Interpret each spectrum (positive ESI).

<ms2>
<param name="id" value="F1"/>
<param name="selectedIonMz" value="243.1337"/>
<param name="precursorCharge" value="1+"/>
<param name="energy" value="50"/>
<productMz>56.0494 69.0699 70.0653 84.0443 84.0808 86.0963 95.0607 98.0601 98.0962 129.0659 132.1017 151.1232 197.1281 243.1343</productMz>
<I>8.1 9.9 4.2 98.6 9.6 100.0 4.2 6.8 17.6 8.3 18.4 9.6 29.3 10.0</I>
<ann>"C3H6N+" "C5H9+" "C4H8N+" "C4H6NO+" "C5H10N+" "C5H12N+" "" "C5H8NO+" "" "C5H9N2O2+" "C6H14NO2+" "" "C10H17N2O2+" "precursor"</ann>
</ms2>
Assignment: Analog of Pyroglutamylvaline (CC(C)C(NC(=O)C1CCC(=O)N1)C(=O)O); mass difference +14.0157, +CH2. Ion C11H19N2O4+, neutral C11H18N2O4. The formula is firmer than the structure. RT = 7.5 min

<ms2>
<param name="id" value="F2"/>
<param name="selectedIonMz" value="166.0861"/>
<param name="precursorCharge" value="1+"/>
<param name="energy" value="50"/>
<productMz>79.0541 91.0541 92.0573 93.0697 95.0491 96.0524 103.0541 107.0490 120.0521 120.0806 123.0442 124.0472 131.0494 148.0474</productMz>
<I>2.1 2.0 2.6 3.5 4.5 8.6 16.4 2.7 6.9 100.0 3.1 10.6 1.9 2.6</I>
<ann>"C6H7+" "C7H7+" "" "C7H9+" "" "" "C8H7+" "C7H7O+" "" "C8H10N+" "" "" "C9H7O+" ""</ann>
</ms2>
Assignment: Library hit: Phenylalanine; C9H11NO2; [M+H]+; c1ccccc1CC(N)C(=O)O. RT = 7.5 min

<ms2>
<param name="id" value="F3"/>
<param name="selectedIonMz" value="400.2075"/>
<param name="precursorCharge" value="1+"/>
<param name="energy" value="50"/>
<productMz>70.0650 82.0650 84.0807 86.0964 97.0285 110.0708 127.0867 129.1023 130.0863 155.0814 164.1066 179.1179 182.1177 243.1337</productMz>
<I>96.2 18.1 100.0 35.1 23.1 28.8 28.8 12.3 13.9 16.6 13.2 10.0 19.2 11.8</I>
<ann>"C4H8N+" "C5H8N+" "C5H10N+" "C5H12N+" "C5H5O2+" "C5H8N3+" "C6H11N2O+" "C6H13N2O+" "C6H12NO2+" "C7H11N2O2+" "C10H14NO+" "C10H15N2O+" "C10H16NO2+" "C11H19N2O4+"</ann>
</ms2>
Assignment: Composition C18H30N3O7+; not identified further. Another ion of the same compound would help confirm this. Confidence 0.91. RT = 7.4 min

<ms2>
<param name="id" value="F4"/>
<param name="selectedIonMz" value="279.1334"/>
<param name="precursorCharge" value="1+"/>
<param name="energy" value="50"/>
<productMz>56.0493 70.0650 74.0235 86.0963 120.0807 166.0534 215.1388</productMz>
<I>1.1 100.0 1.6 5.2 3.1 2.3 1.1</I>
<ann>"" "C4H8N+" "" "C5H12N+" "" "" ""</ann>
</ms2>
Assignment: Ion formula probably C14H19N2O4+. Confidence 0.82. RT = 7.4 min.
Structure candidates for C14H18N2O4 [M+H]+, most likely first: prolyltyrosine, O=C(O)C(Cc1ccc(O)cc1)NC(=O)C1CCCN1, p=0.44 | something else, p=0.56

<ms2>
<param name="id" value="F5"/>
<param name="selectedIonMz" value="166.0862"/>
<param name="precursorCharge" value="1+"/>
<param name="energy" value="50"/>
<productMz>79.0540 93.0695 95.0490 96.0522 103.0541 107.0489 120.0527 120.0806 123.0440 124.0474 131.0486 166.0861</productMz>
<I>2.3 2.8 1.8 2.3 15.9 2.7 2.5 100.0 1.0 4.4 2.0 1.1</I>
<ann>"C6H7+" "C7H9+" "" "" "C8H7+" "C7H7O+" "" "C8H10N+" "" "" "C9H7O+" "precursor"</ann>
</ms2>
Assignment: C9H11NO2, seen as [M+H]+. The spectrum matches Phenylalanine, NC(Cc1ccccc1)C(=O)O (MSI level 2). RT = 7.4 min

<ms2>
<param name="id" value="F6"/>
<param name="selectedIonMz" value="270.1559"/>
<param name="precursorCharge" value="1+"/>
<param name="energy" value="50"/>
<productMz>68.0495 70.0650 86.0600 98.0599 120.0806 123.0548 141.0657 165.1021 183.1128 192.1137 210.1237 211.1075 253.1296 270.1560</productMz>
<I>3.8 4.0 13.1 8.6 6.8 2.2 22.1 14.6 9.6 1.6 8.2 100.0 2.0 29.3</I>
<ann>"" "" "C4H8NO+" "C5H8NO+" "C8H10N+" "" "C6H9N2O2+" "C9H13N2O+" "C9H15N2O2+" "" "C10H16N3O2+" "C10H15N2O3+" "" "precursor"</ann>
</ms2>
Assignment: Likely formula C11H19N5O3 ([M+H]+, ion C11H20N5O3+). Confidence 0.97. RT = 7.4 min.
Structure candidates for C11H19N5O3 [M+H]+, most likely first: N=C(N)NCCCC1NC(=O)C2CC(O)CN2C1=O (in silico), p=0.20 | something else, p=0.80

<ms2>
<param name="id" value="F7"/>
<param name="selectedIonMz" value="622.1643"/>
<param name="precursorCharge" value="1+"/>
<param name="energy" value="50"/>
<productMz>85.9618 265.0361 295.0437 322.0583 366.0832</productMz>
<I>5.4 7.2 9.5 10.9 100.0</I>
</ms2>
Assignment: No annotation. RT = 7.5 min

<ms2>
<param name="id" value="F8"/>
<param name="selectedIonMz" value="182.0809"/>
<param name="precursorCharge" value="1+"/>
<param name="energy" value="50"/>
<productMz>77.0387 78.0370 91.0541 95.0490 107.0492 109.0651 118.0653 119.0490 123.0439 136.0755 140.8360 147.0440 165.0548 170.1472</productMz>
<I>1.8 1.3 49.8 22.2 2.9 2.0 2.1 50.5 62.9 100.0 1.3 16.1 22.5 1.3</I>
<ann>"" "" "C7H7+" "C6H7O+" "C7H7O+" "C7H9O+" "C8H8N+" "C8H7O+" "C7H7O2+" "C8H10NO+" "" "C9H7O2+" "C9H9O3+" ""</ann>
</ms2>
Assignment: Level 2: Tyrosine | C9H11NO3 | [M+H]+ | NC(Cc1ccc(O)cc1)C(=O)O. RT = 7.5 min

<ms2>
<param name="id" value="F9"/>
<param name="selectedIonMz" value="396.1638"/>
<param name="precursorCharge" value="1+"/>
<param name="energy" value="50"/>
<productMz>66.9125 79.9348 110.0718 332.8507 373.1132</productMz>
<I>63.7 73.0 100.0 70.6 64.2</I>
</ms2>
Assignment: No confident match or formula. RT = 7.5 min

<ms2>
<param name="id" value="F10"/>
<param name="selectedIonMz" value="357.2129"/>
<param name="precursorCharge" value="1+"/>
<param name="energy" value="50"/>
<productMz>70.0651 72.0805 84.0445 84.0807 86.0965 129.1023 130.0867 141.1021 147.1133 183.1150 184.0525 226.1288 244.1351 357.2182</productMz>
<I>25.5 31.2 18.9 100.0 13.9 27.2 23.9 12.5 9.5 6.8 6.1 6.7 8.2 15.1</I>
<ann>"C4H8N+" "C4H10N+" "C4H6NO+" "C5H10N+" "C5H12N+" "C6H13N2O+" "C6H12NO2+" "C7H13N2O+" "C6H15N2O2+" "" "" "" "" ""</ann>
</ms2>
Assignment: Likely formula C16H28N4O5 ([M+H]+, ion C16H29N4O5+). Confidence 0.71. RT = 7.5 min.
Structure candidates for C16H28N4O5 [M+H]+, most likely first: PyroGlu-Val-Lys, CC(C)C(NC(=O)C1CCC(=O)N1)C(=O)NC(CCCCN)C(=O)O, p=0.26 | something else, p=0.74

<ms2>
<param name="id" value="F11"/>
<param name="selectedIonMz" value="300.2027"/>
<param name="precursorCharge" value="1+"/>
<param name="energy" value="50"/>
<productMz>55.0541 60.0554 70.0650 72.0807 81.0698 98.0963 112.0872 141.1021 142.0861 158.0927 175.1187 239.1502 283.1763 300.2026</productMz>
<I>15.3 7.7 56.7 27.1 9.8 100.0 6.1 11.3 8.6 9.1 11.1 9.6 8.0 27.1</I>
<ann>"C4H7+" "" "C4H8N+" "C4H10N+" "C6H9+" "C6H12N+" "C5H10N3+" "C7H13N2O+" "C7H12NO2+" "C6H12N3O2+" "C6H15N4O2+" "C11H19N4O2+" "C13H23N4O3+" "precursor"</ann>
</ms2>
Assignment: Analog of Valylarginine (CC(C)C(N)C(=O)NC(CCCN=C(N)N)C(=O)O); mass difference +26.0157, +C2H2. So [M+H]+ of C13H25N5O3. The scaffold is a hypothesis. RT = 7.4 min

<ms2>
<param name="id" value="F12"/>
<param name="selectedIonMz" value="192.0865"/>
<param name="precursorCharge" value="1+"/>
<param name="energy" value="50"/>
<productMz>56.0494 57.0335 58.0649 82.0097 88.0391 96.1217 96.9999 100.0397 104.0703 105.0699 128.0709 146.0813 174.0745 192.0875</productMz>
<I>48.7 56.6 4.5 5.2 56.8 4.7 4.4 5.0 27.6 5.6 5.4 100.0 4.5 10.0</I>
<ann>"C3H6N+" "C3H5O+" "C3H8N+" "" "C3H6NO2+" "" "" "C4H6NO2+" "C4H10NO2+" "" "C6H10NO2+" "C6H12NO3+" "" "precursor"</ann>
</ms2>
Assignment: Likely formula C7H13NO5 ([M+H]+, ion C7H14NO5+). Confidence 0.98. RT = 7.5 min.
Structure candidates for C7H13NO5 [M+H]+, most likely first: CC1(C(=O)O)NC(CO)(CO)CO1, p=0.34 | something else, p=0.66

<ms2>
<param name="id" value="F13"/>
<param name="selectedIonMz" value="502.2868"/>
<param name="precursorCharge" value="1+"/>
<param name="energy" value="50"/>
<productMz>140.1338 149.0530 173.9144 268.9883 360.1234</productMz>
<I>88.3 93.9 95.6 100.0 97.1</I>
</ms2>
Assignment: Unknown. RT = 7.5 min

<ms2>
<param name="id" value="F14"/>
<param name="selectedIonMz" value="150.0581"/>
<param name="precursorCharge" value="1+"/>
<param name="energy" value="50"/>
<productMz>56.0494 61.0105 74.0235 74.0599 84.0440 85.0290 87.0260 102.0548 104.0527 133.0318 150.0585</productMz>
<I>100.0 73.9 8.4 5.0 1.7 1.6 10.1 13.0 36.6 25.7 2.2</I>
<ann>"C3H6N+" "C2H5S+" "C2H4NO2+" "C3H8NO+" "C4H6NO+" "C4H5O2+" "C4H7S+" "C4H8NO2+" "C4H10NS+" "C5H9O2S+" "precursor"</ann>
</ms2>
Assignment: [M+H]+ of Methionine (C5H11NO2S); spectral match. CSCCC(N)C(=O)O. RT = 7.5 min

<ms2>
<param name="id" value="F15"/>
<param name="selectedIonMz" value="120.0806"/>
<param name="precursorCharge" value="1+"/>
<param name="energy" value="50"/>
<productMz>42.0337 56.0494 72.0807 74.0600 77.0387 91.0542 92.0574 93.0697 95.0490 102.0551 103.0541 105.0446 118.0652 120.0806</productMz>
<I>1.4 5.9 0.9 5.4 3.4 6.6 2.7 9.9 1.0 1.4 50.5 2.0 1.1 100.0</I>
<ann>"" "C3H6N+" "" "" "C6H5+" "C7H7+" "" "C7H9+" "" "" "C8H7+" "" "" "precursor"</ann>
</ms2>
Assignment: Composition C8H10N+; not identified further. May be an in-source fragment. Confidence 1.00. RT = 7.5 min

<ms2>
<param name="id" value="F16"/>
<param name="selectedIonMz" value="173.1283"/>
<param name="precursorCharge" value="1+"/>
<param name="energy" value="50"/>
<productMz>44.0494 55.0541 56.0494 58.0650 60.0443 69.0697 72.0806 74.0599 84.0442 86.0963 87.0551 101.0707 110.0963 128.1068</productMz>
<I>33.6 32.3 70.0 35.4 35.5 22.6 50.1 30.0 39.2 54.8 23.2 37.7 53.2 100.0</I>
<ann>"C2H6N+" "C4H7+" "C3H6N+" "C3H8N+" "C2H6NO+" "C5H9+" "C4H10N+" "C3H8NO+" "C4H6NO+" "C5H12N+" "C3H7N2O+" "C4H9N2O+" "C7H12N+" "C7H14NO+"</ann>
</ms2>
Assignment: Composition C8H17N2O2+; not identified further. Confidence 0.99. RT = 7.4 min

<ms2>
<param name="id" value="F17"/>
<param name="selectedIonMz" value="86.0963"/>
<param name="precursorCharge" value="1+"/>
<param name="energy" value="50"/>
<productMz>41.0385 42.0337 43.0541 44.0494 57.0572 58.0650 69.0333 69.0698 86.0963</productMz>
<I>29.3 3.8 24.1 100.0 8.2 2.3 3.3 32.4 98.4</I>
<ann>"C3H5+" "" "C3H7+" "C2H6N+" "" "" "" "C5H9+" "precursor"</ann>
</ms2>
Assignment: Composition C5H12N+; not identified further. May be an in-source fragment. Confidence 1.00. RT = 7.5 min

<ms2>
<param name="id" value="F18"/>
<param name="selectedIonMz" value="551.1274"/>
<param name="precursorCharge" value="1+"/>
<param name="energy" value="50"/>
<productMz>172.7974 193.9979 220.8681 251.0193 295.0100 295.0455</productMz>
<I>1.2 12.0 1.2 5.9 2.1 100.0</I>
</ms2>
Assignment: Unknown. RT = 7.5 min

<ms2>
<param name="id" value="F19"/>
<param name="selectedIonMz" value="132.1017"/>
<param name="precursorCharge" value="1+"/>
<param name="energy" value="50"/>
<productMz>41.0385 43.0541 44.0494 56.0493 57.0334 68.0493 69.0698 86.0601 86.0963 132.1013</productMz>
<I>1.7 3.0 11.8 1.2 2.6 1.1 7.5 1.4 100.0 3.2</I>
<ann>"C3H5+" "C3H7+" "C2H6N+" "" "" "" "C5H9+" "" "C5H12N+" "precursor"</ann>
</ms2>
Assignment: Formula C6H13NO2, ion [M+H]+. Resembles Leucine (CC(C)CC(N)C(=O)O) but not peak for peak; possibly an isomer. Could also be Norleucine (CCCCC(N)C(=O)O). RT = 7.4 min

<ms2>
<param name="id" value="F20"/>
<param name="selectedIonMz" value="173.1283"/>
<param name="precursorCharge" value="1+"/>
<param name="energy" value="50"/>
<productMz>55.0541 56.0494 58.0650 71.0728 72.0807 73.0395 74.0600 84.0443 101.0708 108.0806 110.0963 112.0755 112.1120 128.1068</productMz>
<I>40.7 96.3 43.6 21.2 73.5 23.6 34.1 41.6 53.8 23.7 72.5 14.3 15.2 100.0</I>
<ann>"C4H7+" "C3H6N+" "C3H8N+" "" "C4H10N+" "C2H5N2O+" "C3H8NO+" "C4H6NO+" "C4H9N2O+" "C7H10N+" "C7H12N+" "C6H10NO+" "C7H14N+" "C7H14NO+"</ann>
</ms2>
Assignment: Composition C8H17N2O2+; not identified further. Confidence 0.99. RT = 7.5 min

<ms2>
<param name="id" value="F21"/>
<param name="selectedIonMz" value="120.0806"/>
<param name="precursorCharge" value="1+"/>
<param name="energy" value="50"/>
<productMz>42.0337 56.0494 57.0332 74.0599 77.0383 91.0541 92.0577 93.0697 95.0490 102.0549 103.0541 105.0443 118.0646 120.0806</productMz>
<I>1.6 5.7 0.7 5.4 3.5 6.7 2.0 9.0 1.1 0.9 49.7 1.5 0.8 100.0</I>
<ann>"" "C3H6N+" "" "" "C6H5+" "C7H7+" "" "C7H9+" "" "" "C8H7+" "" "" "precursor"</ann>
</ms2>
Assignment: Composition C8H10N+; not identified further. May be an in-source fragment. Confidence 1.00. RT = 7.4 min

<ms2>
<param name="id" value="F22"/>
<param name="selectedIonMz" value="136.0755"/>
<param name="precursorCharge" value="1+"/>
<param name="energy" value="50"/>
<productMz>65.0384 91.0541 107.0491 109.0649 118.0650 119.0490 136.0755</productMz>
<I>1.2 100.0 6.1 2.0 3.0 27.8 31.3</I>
<ann>"" "C7H7+" "C7H7O+" "" "" "C8H7O+" "precursor"</ann>
</ms2>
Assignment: Composition C8H10NO+; not identified further. May be an in-source fragment. Confidence 1.00. RT = 7.4 min

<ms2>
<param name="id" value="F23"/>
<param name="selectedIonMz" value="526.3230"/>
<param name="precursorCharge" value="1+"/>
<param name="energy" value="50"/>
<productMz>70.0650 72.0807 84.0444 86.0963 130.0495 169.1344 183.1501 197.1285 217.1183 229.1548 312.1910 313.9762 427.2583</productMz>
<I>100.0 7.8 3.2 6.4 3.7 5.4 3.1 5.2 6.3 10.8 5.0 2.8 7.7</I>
<ann>"C4H8N+" "C4H10N+" "" "C5H12N+" "" "" "" "C10H17N2O2+" "C9H17N2O4+" "C11H21N2O3+" "C15H26N3O4+" "" ""</ann>
</ms2>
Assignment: Likely formula C25H43N5O7 ([M+H]+, ion C25H44N5O7+). Class: Polypeptides. Confidence 0.99. RT = 7.5 min

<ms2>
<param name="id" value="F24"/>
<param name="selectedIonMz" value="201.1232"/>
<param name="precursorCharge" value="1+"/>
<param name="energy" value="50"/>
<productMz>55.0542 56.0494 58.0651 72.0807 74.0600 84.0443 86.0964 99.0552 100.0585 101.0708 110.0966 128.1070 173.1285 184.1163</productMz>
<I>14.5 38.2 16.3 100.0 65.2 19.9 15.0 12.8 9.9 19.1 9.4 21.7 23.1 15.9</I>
<ann>"C4H7+" "C3H6N+" "C3H8N+" "C4H10N+" "C3H8NO+" "C4H6NO+" "C5H12N+" "C4H7N2O+" "" "C4H9N2O+" "C7H12N+" "C7H14NO+" "C8H17N2O2+" ""</ann>
</ms2>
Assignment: Composition C9H17N2O3+; not identified further. Confidence 1.00. RT = 7.4 min.
Structure candidates for C9H16N2O3 [M+H]+, most likely first: 3-[(1R)-1-hydroxyethyl]-6-propan-2-ylpiperazine-2,5-dione, CC(C)C1NC(=O)C(C(C)O)NC1=O, p=0.16 | something else, p=0.84

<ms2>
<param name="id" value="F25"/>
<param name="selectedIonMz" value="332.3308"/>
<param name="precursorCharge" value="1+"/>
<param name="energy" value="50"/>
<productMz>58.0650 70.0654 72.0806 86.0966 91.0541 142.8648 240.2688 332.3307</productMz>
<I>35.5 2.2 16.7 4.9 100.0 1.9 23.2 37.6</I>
<ann>"C3H8N+" "" "C4H10N+" "C5H12N+" "C7H7+" "" "C16H34N+" "precursor"</ann>
</ms2>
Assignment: Composition C23H42N+; not identified further. Confidence 1.00. RT = 7.5 min

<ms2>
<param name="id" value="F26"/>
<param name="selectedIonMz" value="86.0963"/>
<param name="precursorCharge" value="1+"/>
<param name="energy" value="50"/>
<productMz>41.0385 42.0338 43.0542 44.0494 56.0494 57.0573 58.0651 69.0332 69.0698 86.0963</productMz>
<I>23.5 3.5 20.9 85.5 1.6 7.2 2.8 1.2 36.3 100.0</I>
<ann>"C3H5+" "C2H4N+" "C3H7+" "C2H6N+" "" "" "" "" "C5H9+" "precursor"</ann>
</ms2>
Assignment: Composition C5H12N+; not identified further. May be an in-source fragment. Confidence 1.00. RT = 7.4 min

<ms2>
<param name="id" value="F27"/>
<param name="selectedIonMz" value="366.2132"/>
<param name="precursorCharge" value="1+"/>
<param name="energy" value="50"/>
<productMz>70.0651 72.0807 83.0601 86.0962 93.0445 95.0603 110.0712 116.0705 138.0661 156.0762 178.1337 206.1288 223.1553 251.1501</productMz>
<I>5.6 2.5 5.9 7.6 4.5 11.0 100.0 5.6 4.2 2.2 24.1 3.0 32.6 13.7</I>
<ann>"C4H8N+" "" "C4H7N2+" "C5H12N+" "C5H5N2+" "C5H7N2+" "C5H8N3+" "C5H10NO2+" "C6H8N3O+" "" "C10H16N3+" "" "C11H19N4O+" "C12H19N4O2+"</ann>
</ms2>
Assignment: Likely formula C17H27N5O4 ([M+H]+, ion C17H28N5O4+). Confidence 0.98. RT = 7.5 min.
Structure candidates for C17H27N5O4 [M+H]+, most likely first: CC(C)CC(NC(=O)C(N)Cc1cnc[nH]1)C(=O)N1CCCC1C(=O)O, p=0.44 | CCC(C)C(NC(=O)C(N)Cc1cnc[nH]1)C(=O)N1CCCC1C(=O)O, p=0.16 | something else, p=0.40

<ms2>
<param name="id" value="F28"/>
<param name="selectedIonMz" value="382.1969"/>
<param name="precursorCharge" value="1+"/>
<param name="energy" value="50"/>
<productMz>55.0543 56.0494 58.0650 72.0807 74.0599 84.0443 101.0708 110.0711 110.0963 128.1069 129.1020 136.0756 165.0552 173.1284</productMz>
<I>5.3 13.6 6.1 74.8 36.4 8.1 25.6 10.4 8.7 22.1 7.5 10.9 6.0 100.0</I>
<ann>"C4H7+" "C3H6N+" "C3H8N+" "C4H10N+" "C3H8NO+" "C4H6NO+" "C4H9N2O+" "C5H8N3+" "C7H12N+" "C7H14NO+" "C6H13N2O+" "C8H10NO+" "C9H9O3+" "C8H17N2O2+"</ann>
</ms2>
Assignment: Likely formula C18H27N3O6 ([M+H]+, ion C18H28N3O6+). Confidence 1.00. RT = 7.5 min.
Structure candidates for C18H27N3O6 [M+H]+, most likely first: Thr-Val-Tyr, CC(C)C(NC(=O)C(N)C(C)O)C(=O)NC(Cc1ccc(O)cc1)C(=O)O, p=0.50 | Val-Thr-Tyr, CC(C)C(N)C(=O)NC(C(=O)NC(Cc1ccc(O)cc1)C(=O)O)C(C)O, p=0.04 | something else, p=0.46

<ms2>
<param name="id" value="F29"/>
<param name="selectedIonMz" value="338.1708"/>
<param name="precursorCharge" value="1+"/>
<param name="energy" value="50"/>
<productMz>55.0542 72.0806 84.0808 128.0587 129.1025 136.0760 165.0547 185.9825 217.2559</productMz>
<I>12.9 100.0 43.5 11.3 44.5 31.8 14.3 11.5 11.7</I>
<ann>"C4H7+" "C4H10N+" "C5H10N+" "" "C6H13N2O+" "C8H10NO+" "C9H9O3+" "" ""</ann>
</ms2>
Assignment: Likely formula C16H23N3O5 ([M+H]+, ion C16H24N3O5+). Confidence 0.95. RT = 7.5 min.
Structure candidates for C16H23N3O5 [M+H]+, most likely first: Gly-Val-Tyr, CC(C)C(NC(=O)CN)C(=O)NC(Cc1ccc(O)cc1)C(=O)O, p=0.45 | Val-Gly-Tyr, CC(C)C(N)C(=O)NCC(=O)NC(Cc1ccc(O)cc1)C(=O)O, p=0.05 | something else, p=0.50

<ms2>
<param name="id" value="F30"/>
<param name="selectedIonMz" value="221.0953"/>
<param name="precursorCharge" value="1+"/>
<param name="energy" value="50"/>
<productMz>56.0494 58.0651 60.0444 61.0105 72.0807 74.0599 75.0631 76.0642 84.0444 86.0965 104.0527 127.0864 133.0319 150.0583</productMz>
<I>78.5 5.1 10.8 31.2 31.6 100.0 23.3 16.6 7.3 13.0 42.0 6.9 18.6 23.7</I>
<ann>"C3H6N+" "C3H8N+" "C2H6NO+" "C2H5S+" "C4H10N+" "C3H8NO+" "" "" "C4H6NO+" "C5H12N+" "C4H10NS+" "C6H11N2O+" "C5H9O2S+" "C5H12NO2S+"</ann>
</ms2>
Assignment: Likely formula C8H16N2O3S ([M+H]+, ion C8H17N2O3S+). Confidence 0.99. RT = 7.4 min.
Structure candidates for C8H16N2O3S [M+H]+, most likely first: Alanyl-methionine, CSCCC(NC(=O)C(C)N)C(=O)O, p=0.49 | something else, p=0.51

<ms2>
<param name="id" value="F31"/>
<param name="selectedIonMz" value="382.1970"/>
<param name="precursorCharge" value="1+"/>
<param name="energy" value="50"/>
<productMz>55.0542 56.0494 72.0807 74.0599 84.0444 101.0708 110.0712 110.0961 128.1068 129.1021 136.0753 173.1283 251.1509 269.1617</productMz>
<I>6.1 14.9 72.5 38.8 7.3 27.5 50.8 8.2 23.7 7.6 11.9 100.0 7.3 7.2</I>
<ann>"C4H7+" "C3H6N+" "C4H10N+" "C3H8NO+" "C4H6NO+" "C4H9N2O+" "C5H8N3+" "C7H12N+" "C7H14NO+" "C6H13N2O+" "C8H10NO+" "C8H17N2O2+" "" ""</ann>
</ms2>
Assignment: Likely formula C18H27N3O6 ([M+H]+, ion C18H28N3O6+). Confidence 0.99. RT = 7.4 min.
Structure candidates for C18H27N3O6 [M+H]+, most likely first: Thr-Val-Tyr, CC(C)C(NC(=O)C(N)C(C)O)C(=O)NC(Cc1ccc(O)cc1)C(=O)O, p=0.50 | Val-Thr-Tyr, CC(C)C(N)C(=O)NC(C(=O)NC(Cc1ccc(O)cc1)C(=O)O)C(C)O, p=0.04 | something else, p=0.46

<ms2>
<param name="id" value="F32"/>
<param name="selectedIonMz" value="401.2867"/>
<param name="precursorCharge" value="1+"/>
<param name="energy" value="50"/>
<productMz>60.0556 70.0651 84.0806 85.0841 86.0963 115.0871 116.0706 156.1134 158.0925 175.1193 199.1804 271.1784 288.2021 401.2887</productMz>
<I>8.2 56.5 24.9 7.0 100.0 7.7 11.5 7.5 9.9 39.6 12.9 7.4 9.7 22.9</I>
<ann>"" "C4H8N+" "C5H10N+" "" "C5H12N+" "C5H11N2O+" "C5H10NO2+" "C7H14N3O+" "C6H12N3O2+" "C6H15N4O2+" "C11H23N2O+" "" "C12H26N5O3+" "precursor"</ann>
</ms2>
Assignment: isoleucylleucylarginine, CCC(C)C(N)C(=O)NC(CC(C)C)C(=O)NC(CCCN=C(N)N)C(=O)O or a close isomer (C18H36N6O4, [M+H]+). Class: Polypeptides. Confidence 0.91. RT = 7.5 min

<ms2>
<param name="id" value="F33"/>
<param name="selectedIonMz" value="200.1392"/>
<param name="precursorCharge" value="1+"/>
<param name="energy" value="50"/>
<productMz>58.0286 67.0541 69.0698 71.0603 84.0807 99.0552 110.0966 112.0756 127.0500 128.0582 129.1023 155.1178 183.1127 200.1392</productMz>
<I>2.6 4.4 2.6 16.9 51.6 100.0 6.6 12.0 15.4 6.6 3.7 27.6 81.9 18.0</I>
<ann>"" "C5H7+" "" "C3H7N2+" "C5H10N+" "C4H7N2O+" "C7H12N+" "C6H10NO+" "C5H7N2O2+" "" "" "C8H15N2O+" "C9H15N2O2+" "precursor"</ann>
</ms2>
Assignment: Composition C9H18N3O2+; not identified further. Class: Carboxylic acids and derivatives. Confidence 0.99. RT = 7.4 min.
Structure candidates for C9H17N3O2 [M+H]+, most likely first: 3-(4-aminobutyl)-6-methylpiperazine-2,5-dione, CC1NC(=O)C(CCCCN)NC1=O, p=0.27 | something else, p=0.73

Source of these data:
Species: Escherichia coli
MS platform: Thermo Orbitrap Exploris 240
Time: 0 h
Strain: clinical isolate
Material: culture supernatant
Dose: 4x MIC
Project: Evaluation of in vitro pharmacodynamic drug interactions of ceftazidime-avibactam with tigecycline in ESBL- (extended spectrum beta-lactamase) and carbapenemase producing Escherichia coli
